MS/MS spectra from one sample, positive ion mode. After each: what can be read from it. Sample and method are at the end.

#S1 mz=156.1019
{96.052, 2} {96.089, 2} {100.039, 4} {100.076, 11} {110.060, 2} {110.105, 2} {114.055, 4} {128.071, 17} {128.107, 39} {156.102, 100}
Ion formula C8H14NO2+; adduct and structure open. Retention 219 s.
Annotated peaks: 100.039 C4H6NO2+ (C4H8 lost) | 100.076 C5H10NO+ (C3H4O lost) | 110.060 C6H8NO+ (C2H6O lost) | 114.055 C5H8NO2+ (C3H6 lost) | 128.071 C6H10NO2+ (C2H4 lost) | 128.107 C7H14NO+ (CO lost) | 156.102 precursor

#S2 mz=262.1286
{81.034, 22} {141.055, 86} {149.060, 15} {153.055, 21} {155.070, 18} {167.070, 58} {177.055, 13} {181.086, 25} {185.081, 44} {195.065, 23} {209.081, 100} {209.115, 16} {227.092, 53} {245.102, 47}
Likely formula C11H16O6 ([M+NH4]+, ion C11H20NO6+). Retention 220 s.
Annotated peaks: 81.034 C5H5O+ | 141.055 C7H9O3+ | 149.060 C9H9O2+ | 153.055 C8H9O3+ | 155.070 C8H11O3+ | 167.070 C9H11O3+ (C2H9NO3 lost) | 177.055 C10H9O3+ (CH11NO3 lost) | 181.086 C10H13O3+ (CH7NO3 lost) | 185.081 C9H13O4+ (C2H7NO2 lost) | 195.065 C10H11O4+ (CH9NO2 lost) | 209.081 C11H13O4+ (2 H2O + NH3 lost) | 227.092 C11H15O5+ (H2O + NH3 lost) | 245.102 C11H17O6+ (NH3 lost)

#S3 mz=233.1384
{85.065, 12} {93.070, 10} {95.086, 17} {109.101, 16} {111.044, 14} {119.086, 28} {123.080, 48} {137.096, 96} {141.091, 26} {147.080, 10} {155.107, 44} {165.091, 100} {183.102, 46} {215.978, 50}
Likely formula C11H20O5 ([M+H]+, ion C11H21O5+). Retention 221 s.
Annotated peaks: 85.065 C5H9O+ | 93.070 C7H9+ | 95.086 C7H11+ | 109.101 C8H13+ | 111.044 C6H7O2+ | 119.086 C9H11+ | 123.080 C8H11O+ | 137.096 C9H13O+ (C2H8O4 lost) | 141.091 C8H13O2+ (C3H8O3 lost) | 147.080 C10H11O+ (CH10O4 lost) | 155.107 C9H15O2+ (C2H6O3 lost) | 165.091 C10H13O2+ (CH8O3 lost) | 183.102 C10H15O3+ (CH6O2 lost)

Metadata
Source given for the study: environmental samples
Acquired on: Q Exactive
Study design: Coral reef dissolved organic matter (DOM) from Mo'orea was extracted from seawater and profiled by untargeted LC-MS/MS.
Setting: coral reef, Mo'orea
Method: Q Exactive LC-MS/MS, PPL extract
Material: seawater DOM (PPL extract)
Project: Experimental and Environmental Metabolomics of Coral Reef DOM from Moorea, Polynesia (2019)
